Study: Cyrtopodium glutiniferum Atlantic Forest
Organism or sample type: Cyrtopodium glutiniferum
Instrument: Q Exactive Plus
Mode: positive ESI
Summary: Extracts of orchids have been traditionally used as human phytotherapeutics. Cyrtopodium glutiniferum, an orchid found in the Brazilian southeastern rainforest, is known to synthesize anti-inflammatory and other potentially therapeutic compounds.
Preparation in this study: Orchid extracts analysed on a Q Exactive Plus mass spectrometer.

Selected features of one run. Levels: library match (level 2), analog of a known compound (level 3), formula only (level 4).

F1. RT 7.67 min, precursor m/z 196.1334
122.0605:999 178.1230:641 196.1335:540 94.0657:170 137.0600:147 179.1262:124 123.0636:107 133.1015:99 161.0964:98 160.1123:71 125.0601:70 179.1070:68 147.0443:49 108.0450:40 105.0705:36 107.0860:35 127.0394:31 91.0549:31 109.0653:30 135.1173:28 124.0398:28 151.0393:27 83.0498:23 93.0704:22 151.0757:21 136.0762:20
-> Ion formula C11H18NO2+; adduct and structure open. Confidence 1.00.
Peaks:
196.1335 C11H18NO2+ precursor
179.1070 C11H15O2+ (NH3 lost)
178.1230 C11H16NO+ (H2O lost)
161.0964 C11H13O+ (H2O + NH3 lost)
160.1123 C11H14N+ (2 H2O lost)
137.0600 C8H9O2+ (C3H9N lost)
133.1015 C10H13+ (CH5NO2 lost)
125.0601 C7H9O2+ (C4H9N lost)
122.0605 C7H8NO+ (C4H10O lost)
108.0450 C6H6NO+ (C5H12O lost)
94.0657 C6H8N+

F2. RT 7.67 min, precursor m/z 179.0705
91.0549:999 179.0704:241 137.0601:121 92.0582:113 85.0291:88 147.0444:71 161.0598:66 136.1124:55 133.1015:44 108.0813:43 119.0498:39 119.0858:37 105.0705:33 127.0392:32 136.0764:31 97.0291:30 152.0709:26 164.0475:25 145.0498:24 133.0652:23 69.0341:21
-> Ion formula C10H11O3+; adduct and structure open. Confidence 1.00.
Peaks:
179.0704 C10H11O3+ precursor
161.0598 C10H9O2+ (H2O lost)
147.0444 C9H7O2+ (CH4O lost)
137.0601 C8H9O2+ (C2H2O lost)
91.0549 C7H7+ (C3H4O3 lost)
85.0291 C4H5O2+ (C6H6O lost)

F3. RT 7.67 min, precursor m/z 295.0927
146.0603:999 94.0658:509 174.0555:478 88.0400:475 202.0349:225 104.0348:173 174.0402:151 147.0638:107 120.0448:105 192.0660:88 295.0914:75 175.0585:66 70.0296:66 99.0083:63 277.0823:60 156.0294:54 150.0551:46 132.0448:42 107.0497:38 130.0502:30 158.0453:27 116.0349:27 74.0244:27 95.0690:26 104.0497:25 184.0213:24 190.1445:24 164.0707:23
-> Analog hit: a known compound | CC(=O)NC(CC(=O)c1ccccc1N)C(=O)O | [M+H]+ | delta +43.9898 | +CO2. Likely C13H14N2O6, observed as [M+H]+. Reads as a carboxyl group added. The scaffold is a hypothesis.
Peaks:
295.0914 C13H15N2O6+ precursor
277.0823 C13H13N2O5+ (H2O lost)
202.0349 C7H8NO6+ (C6H7N lost)
192.0660 C10H10NO3+
174.0555 C10H8NO2+
174.0402 C6H8NO5+
164.0707 C9H10NO2+
158.0453 C6H8NO4+
150.0551 C8H8NO2+
146.0603 C9H8NO+
132.0448 C8H6NO+
130.0502 C5H8NO3+
120.0448 C7H6NO+
116.0349 C4H6NO3+
104.0497 C7H6N+
104.0348 C3H6NO3+
99.0083 C4H3O3+
94.0658 C6H8N+
88.0400 C3H6NO2+
74.0244 C2H4NO2+
70.0296 C3H4NO+

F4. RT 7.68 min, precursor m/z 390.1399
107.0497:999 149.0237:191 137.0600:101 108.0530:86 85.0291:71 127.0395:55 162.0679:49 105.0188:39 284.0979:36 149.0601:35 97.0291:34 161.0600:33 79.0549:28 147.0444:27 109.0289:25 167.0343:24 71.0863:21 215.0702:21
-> Likely formula C16H20O10 ([M+NH4]+, ion C16H24NO10+). Confidence 0.96.
Possible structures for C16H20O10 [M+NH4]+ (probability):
O=C(O)CC(=O)OCC1OC(Oc2ccccc2CO)C(O)C(O)C1O (in silico) (0.14)
not listed (0.86)
Peaks:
149.0237 C8H5O3+
137.0600 C8H9O2+
127.0395 C6H7O3+
107.0497 C7H7O+
85.0291 C4H5O2+

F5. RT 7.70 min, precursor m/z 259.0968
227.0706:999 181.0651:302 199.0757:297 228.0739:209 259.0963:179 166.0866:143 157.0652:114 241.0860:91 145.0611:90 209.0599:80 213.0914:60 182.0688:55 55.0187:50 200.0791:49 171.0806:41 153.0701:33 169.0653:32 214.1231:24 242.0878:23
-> Likely formula C15H14O4 ([M+H]+, ion C15H15O4+). Confidence 0.96.
Peaks:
259.0963 C15H15O4+ precursor
241.0860 C15H13O3+ (H2O lost)
227.0706 C14H11O3+ (CH4O lost)
213.0914 C14H13O2+ (CH2O2 lost)
209.0599 C14H9O2+ (CH6O2 lost)
199.0757 C13H11O2+ (C2H4O2 lost)
181.0651 C13H9O+ (C2H6O3 lost)
171.0806 C12H11O+ (C3H4O3 lost)
157.0652 C11H9O+
55.0187 C3H3O+

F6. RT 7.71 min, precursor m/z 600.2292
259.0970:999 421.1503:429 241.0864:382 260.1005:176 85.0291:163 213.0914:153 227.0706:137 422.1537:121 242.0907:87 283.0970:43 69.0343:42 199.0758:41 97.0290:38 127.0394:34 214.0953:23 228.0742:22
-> Likely formula C27H34O14 ([M+NH4]+, ion C27H38NO14+). Confidence 1.00.
Peaks:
421.1503 C21H25O9+
283.0970 C17H15O4+
259.0970 C15H15O4+
241.0864 C15H13O3+
227.0706 C14H11O3+
213.0914 C14H13O2+
199.0758 C13H11O2+
85.0291 C4H5O2+
69.0343 C4H5O+

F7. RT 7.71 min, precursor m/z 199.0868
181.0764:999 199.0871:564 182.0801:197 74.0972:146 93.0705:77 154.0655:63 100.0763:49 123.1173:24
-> Likely formula C12H10N2O ([M+H]+, ion C12H11N2O+). Confidence 0.97.
Possible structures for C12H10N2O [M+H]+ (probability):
OCc1nccc2c1[nH]c1ccccc12 (0.18)
9H-pyrido[3,4-b]indol-3-ylmethanol, OCc1cc2c(cn1)[nH]c1ccccc12 (0.09)
not listed (0.73)
Peaks:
199.0871 C12H11N2O+ precursor
181.0764 C12H9N2+ (H2O lost)
154.0655 C11H8N+ (CH3NO lost)

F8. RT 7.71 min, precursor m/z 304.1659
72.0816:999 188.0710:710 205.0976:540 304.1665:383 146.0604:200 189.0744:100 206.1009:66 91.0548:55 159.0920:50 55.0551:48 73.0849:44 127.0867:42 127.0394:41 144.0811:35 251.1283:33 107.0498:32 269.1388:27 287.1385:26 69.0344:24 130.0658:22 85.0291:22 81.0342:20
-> [M+H]+, C16H21N3O3, CC(C)C(N)C(=O)NC(Cc1c[nH]c2ccccc12)C(=O)O, Val-trp [level 2] No standard was run, so an isomer is possible. Compound class: Organic acids and derivatives / Carboxylic acids and derivatives.
Peaks:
304.1665 C16H22N3O3+ precursor
205.0976 C11H13N2O2+ (C5H9NO lost)
188.0710 C11H10NO2+
159.0920 C10H11N2+ tryptophan immonium
146.0604 C9H8NO+
144.0811 C10H10N+
130.0658 C9H8N+ indolylmethyl (quinolinium)
127.0867 C6H11N2O+
72.0816 C4H10N+ valine immonium
55.0551 C4H7+

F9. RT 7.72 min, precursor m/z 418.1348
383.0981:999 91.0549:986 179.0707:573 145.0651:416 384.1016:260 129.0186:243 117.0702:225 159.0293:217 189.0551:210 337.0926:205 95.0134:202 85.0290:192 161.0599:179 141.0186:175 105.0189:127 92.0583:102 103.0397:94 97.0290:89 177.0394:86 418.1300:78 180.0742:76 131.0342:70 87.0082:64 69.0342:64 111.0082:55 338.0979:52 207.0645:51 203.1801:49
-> Likely formula C17H20O11 ([M+NH4]+, ion C17H24NO11+). Class: Organooxygen compounds. Confidence 0.99.
Peaks:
383.0981 C17H19O10+ (H2O + NH3 lost)
337.0926 C16H17O8+ (CH7NO3 lost)
189.0551 C11H9O3+
179.0707 C10H11O3+
177.0394 C6H9O6+
161.0599 C10H9O2+
159.0293 C6H7O5+
145.0651 C10H9O+
141.0186 C6H5O4+
131.0342 C5H7O4+
129.0186 C5H5O4+
117.0702 C9H9+
111.0082 C5H3O3+
105.0189 C3H5O4+
103.0397 C4H7O3+
97.0290 C5H5O2+
95.0134 C5H3O2+
91.0549 C7H7+
87.0082 C3H3O3+
85.0290 C4H5O2+
69.0342 C4H5O+

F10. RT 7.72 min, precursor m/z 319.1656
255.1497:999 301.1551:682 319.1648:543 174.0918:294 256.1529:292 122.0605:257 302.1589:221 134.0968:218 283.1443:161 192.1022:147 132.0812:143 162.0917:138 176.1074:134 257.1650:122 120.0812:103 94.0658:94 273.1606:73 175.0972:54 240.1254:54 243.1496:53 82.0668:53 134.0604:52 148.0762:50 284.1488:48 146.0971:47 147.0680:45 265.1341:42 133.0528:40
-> Likely formula C17H22N2O4 ([M+H]+, ion C17H23N2O4+). Confidence 0.96.
Possible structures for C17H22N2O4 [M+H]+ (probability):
O=Cc1ccc(CO)n1CCCCCn1c(C=O)ccc1CO (in silico) (0.11)
CCc1c(Cc2[nH]c(C(=O)O)c(C)c2CC)[nH]c(C(=O)O)c1C (0.03)
not listed (0.86)
Peaks:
319.1648 C17H23N2O4+ precursor
301.1551 C17H21N2O3+ (H2O lost)
273.1606 C16H21N2O2+ (CH2O2 lost)
265.1341 C17H17N2O+ (3 H2O lost)
257.1650 C16H21N2O+ (CH2O3 lost)
255.1497 C16H19N2O+ (CH2O2 + H2O lost)
243.1496 C15H19N2O+ (C2H4O3 lost)
192.1022 C11H14NO2+
176.1074 C11H14NO+
174.0918 C11H12NO+
162.0917 C10H12NO+
148.0762 C9H10NO+
146.0971 C10H12N+
134.0968 C9H12N+
134.0604 C8H8NO+
132.0812 C9H10N+
122.0605 C7H8NO+
120.0812 C8H10N+
94.0658 C6H8N+

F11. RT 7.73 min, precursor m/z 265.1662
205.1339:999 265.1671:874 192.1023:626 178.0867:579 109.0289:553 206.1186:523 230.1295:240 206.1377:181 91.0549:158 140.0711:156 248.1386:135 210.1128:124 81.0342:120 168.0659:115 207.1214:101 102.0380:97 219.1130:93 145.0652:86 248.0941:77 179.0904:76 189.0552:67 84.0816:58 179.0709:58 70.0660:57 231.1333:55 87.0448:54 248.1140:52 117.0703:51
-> Ion C13H21N4O2+; neutral C13H20N4O2, RDBE 6; structure open.
Peaks:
265.1671 C13H21N4O2+ precursor
230.1295 C13H16N3O+ (H2O + NH3 lost)
219.1130 C12H15N2O2+ (CH6N2 lost)
210.1128 C9H14N4O2+•
206.1186 C12H16NO2+ (CH5N3 lost)
205.1339 C12H17N2O+ (CH4N2O lost)
192.1023 C11H14NO2+ (C2H7N3 lost)
178.0867 C10H12NO2+ (C3H9N3 lost)
145.0652 C10H9O+
140.0711 C7H10NO2+
117.0703 C9H9+
109.0289 C6H5O2+
91.0549 C7H7+
87.0448 C4H7O2+
84.0816 C5H10N+
81.0342 C5H5O+
70.0660 C4H8N+

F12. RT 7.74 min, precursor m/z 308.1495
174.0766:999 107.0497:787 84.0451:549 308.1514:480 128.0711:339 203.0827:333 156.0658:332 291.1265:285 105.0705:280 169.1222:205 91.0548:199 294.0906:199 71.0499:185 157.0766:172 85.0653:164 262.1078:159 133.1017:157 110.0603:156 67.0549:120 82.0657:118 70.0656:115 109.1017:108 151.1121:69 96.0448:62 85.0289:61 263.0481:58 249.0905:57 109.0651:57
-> Ion formula C16H22NO5+; adduct and structure open. Confidence 0.99.
Peaks:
308.1514 C16H22NO5+ precursor
262.1078 C14H16NO4+ (C2H6O lost)
174.0766 C7H12NO4+
169.1222 C10H17O2+
156.0658 C7H10NO3+
151.1121 C10H15O+
133.1017 C10H13+
128.0711 C6H10NO2+
110.0603 C6H8NO+
109.1017 C8H13+
109.0651 C7H9O+
107.0497 C7H7O+
105.0705 C8H9+
96.0448 C5H6NO+
91.0548 C7H7+
85.0653 C5H9O+
85.0289 C4H5O2+
84.0451 C4H6NO+
82.0657 C5H8N+
71.0499 C4H7O+
70.0656 C4H8N+
67.0549 C5H7+

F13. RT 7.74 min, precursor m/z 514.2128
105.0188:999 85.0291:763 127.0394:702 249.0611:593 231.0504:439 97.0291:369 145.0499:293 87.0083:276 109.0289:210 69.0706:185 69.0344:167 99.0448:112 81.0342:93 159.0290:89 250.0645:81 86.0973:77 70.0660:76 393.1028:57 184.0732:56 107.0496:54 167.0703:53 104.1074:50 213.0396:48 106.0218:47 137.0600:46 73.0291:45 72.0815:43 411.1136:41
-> Likely formula C20H32O14 ([M+NH4]+, ion C20H36NO14+). Confidence 0.99.
Peaks:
249.0611 C9H13O8+
231.0504 C9H11O7+
213.0396 C9H9O6+
167.0703 C9H11O3+
159.0290 C6H7O5+
145.0499 C6H9O4+
137.0600 C8H9O2+
127.0394 C6H7O3+
109.0289 C6H5O2+
107.0496 C7H7O+
105.0188 C3H5O4+
99.0448 C5H7O2+
97.0291 C5H5O2+
87.0083 C3H3O3+
85.0291 C4H5O2+
81.0342 C5H5O+
73.0291 C3H5O2+
69.0706 C5H9+
69.0344 C4H5O+

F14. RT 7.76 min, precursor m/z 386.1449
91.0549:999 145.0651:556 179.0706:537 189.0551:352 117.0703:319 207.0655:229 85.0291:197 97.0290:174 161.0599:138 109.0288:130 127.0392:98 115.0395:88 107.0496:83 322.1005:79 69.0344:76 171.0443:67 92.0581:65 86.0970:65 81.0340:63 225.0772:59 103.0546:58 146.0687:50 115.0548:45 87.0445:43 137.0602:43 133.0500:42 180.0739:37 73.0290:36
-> Ion formula C17H24NO9+; adduct and structure open. Confidence 0.98.
Peaks:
225.0772 C11H13O5+
207.0655 C11H11O4+
189.0551 C11H9O3+
179.0706 C10H11O3+
171.0443 C11H7O2+
161.0599 C10H9O2+
145.0651 C10H9O+
137.0602 C8H9O2+
133.0500 C5H9O4+
127.0392 C6H7O3+
117.0703 C9H9+
115.0548 C9H7+
115.0395 C5H7O3+
109.0288 C6H5O2+
107.0496 C7H7O+
103.0546 C8H7+
97.0290 C5H5O2+
91.0549 C7H7+
87.0445 C4H7O2+
85.0291 C4H5O2+
81.0340 C5H5O+
69.0344 C4H5O+

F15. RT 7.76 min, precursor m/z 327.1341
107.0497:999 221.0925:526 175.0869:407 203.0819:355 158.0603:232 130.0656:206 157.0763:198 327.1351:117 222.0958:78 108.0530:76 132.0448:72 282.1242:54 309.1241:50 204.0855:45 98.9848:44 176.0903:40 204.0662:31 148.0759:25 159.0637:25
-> Likely formula C18H18N2O4 ([M+H]+, ion C18H19N2O4+). Confidence 0.97.
Peaks:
327.1351 C18H19N2O4+ precursor
309.1241 C18H17N2O3+ (H2O lost)
221.0925 C11H13N2O3+
203.0819 C11H11N2O2+
175.0869 C10H11N2O+
158.0603 C10H8NO+
157.0763 C10H9N2+
132.0448 C8H6NO+
130.0656 C9H8N+
107.0497 C7H7O+

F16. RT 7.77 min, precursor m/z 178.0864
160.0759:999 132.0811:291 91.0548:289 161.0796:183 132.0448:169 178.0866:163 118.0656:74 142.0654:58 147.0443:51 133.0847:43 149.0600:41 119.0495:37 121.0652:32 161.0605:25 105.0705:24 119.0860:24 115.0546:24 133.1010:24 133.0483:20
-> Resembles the [M+H]+ spectrum of N-Methylanthranilic Acid (CNc1ccccc1C(=O)O, m/z 152.0706); the precursor differs by +C2H2. So [M+H]+ of C10H11NO2. Reads as C2H2 more (two carbons and a double bond). The formula is firmer than the structure. May be an in-source fragment of F11.
Peaks:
178.0866 C10H12NO2+ precursor
160.0759 C10H10NO+ (H2O lost)
142.0654 C10H8N+ (2 H2O lost)
132.0811 C9H10N+ (CH2O2 lost)
132.0448 C8H6NO+ (C2H6O lost)
121.0652 C8H9O+ (C2H3NO lost)
115.0546 C9H7+ (CH5NO2 lost)
105.0705 C8H9+ (C2H3NO2 lost)
91.0548 C7H7+ (C3H5NO2 lost)

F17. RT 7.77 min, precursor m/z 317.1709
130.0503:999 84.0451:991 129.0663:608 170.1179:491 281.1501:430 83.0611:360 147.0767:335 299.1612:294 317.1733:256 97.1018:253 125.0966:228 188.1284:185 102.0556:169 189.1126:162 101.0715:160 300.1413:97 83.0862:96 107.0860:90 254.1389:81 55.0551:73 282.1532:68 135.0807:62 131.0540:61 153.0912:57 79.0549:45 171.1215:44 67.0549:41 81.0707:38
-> Likely formula C14H24N2O6 ([M+H]+, ion C14H25N2O6+). Class: Carboxylic acids and derivatives. Confidence 1.00.
Possible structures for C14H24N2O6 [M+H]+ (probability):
NC(=O)CCC(NC(=O)CCCCCCCC(=O)O)C(=O)O (in silico) (0.20)
not listed (0.80)
Peaks:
317.1733 C14H25N2O6+ precursor
299.1612 C14H23N2O5+ (H2O lost)
281.1501 C14H21N2O4+ (2 H2O lost)
254.1389 C13H20NO4+ (CH5NO2 lost)
189.1126 C9H17O4+
188.1284 C9H18NO3+
170.1179 C9H16NO2+
153.0912 C9H13O2+
147.0767 C5H11N2O3+
135.0807 C9H11O+
130.0503 C5H8NO3+
129.0663 C5H9N2O2+
125.0966 C8H13O+
107.0860 C8H11+
102.0556 C4H8NO2+
101.0715 C4H9N2O+
97.1018 C7H13+
84.0451 C4H6NO+
83.0862 C6H11+
83.0611 C4H7N2+
79.0549 C6H7+
67.0549 C5H7+
55.0551 C4H7+

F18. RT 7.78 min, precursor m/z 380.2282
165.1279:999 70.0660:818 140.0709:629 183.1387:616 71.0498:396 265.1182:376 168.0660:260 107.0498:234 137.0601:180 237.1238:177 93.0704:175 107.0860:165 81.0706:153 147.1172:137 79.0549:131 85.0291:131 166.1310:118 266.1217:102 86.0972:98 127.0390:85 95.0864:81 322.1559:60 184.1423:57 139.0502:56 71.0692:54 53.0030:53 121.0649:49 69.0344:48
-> Ion formula C17H34NO8+; adduct and structure open. Confidence 0.97.
Peaks:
183.1387 C11H19O2+
168.0660 C8H10NO3+
165.1279 C11H17O+
147.1172 C11H15+
137.0601 C8H9O2+
127.0390 C6H7O3+
121.0649 C8H9O+
107.0860 C8H11+
107.0498 C7H7O+
95.0864 C7H11+
93.0704 C7H9+
85.0291 C4H5O2+
81.0706 C6H9+
79.0549 C6H7+
71.0498 C4H7O+
69.0344 C4H5O+
53.0030 C3HO+

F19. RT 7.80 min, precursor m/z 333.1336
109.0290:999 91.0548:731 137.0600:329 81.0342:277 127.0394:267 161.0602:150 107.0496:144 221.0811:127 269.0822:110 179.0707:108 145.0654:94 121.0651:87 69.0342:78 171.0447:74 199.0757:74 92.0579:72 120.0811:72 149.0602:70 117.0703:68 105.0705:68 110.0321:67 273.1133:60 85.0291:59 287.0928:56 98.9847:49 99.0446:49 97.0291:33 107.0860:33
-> Likely formula C18H20O6 ([M+H]+, ion C18H21O6+). Confidence 0.78.
Peaks:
287.0928 C16H15O5+ (C2H6O lost)
273.1133 C16H17O4+ (C2H4O2 lost)
269.0822 C16H13O4+ (C2H8O2 lost)
221.0811 C12H13O4+
199.0757 C13H11O2+
179.0707 C10H11O3+
171.0447 C11H7O2+
161.0602 C10H9O2+
149.0602 C9H9O2+
145.0654 C10H9O+
137.0600 C8H9O2+
127.0394 C6H7O3+
121.0651 C8H9O+
117.0703 C9H9+
109.0290 C6H5O2+
107.0496 C7H7O+
105.0705 C8H9+
99.0446 C5H7O2+
91.0548 C7H7+
85.0291 C4H5O2+
81.0342 C5H5O+
69.0342 C4H5O+

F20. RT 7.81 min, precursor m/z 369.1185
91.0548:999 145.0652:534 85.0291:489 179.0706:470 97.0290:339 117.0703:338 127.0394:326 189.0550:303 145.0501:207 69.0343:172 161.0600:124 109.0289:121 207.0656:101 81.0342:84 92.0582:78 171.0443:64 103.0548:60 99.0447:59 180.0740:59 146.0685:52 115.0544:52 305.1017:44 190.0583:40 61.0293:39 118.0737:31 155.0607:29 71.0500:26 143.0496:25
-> Ion formula C17H21O9+; adduct and structure open. Confidence 0.99.
Peaks:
207.0656 C11H11O4+
189.0550 C11H9O3+
179.0706 C10H11O3+
171.0443 C11H7O2+
161.0600 C10H9O2+
145.0652 C10H9O+
145.0501 C6H9O4+
127.0394 C6H7O3+
117.0703 C9H9+
115.0544 C9H7+
109.0289 C6H5O2+
103.0548 C8H7+
99.0447 C5H7O2+
97.0290 C5H5O2+
91.0548 C7H7+
85.0291 C4H5O2+
81.0342 C5H5O+
69.0343 C4H5O+

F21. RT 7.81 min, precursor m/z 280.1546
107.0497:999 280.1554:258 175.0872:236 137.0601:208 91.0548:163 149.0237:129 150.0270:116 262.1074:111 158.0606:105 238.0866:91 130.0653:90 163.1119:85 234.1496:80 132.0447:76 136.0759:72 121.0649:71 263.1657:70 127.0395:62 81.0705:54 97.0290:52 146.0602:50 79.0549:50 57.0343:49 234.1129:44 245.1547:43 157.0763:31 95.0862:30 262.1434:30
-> Ion formula C15H22NO4+; adduct and structure open. Confidence 0.99.
Peaks:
280.1554 C15H22NO4+ precursor
234.1496 C14H20NO2+ (CH2O2 lost)
234.1129 C13H16NO3+ (C2H6O lost)
163.1119 C11H15O+
149.0237 C8H5O3+
146.0602 C9H8NO+
137.0601 C8H9O2+
136.0759 C8H10NO+
132.0447 C8H6NO+
130.0653 C9H8N+
127.0395 C6H7O3+
121.0649 C8H9O+
107.0497 C7H7O+
97.0290 C5H5O2+
91.0548 C7H7+
81.0705 C6H9+
79.0549 C6H7+
57.0343 C3H5O+

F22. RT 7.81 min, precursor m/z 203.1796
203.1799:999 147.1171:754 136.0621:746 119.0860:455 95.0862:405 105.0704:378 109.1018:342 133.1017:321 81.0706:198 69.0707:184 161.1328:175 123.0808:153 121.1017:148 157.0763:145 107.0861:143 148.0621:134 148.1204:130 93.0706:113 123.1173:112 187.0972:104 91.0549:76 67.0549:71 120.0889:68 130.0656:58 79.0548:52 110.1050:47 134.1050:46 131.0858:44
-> Ion formula C15H23+; adduct and structure open. Confidence 1.00.
Peaks:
203.1799 C15H23+ precursor
161.1328 C12H17+ (C3H6 lost)
147.1171 C11H15+ (C4H8 lost)
133.1017 C10H13+ (C5H10 lost)
131.0858 C10H11+ (C5H12 lost)
123.1173 C9H15+ (C6H8 lost)
121.1017 C9H13+ (C6H10 lost)
119.0860 C9H11+ (C6H12 lost)
109.1018 C8H13+ (C7H10 lost)
107.0861 C8H11+ (C7H12 lost)
105.0704 C8H9+ (C7H14 lost)
95.0862 C7H11+
93.0706 C7H9+
91.0549 C7H7+
81.0706 C6H9+
79.0548 C6H7+
69.0707 C5H9+
67.0549 C5H7+
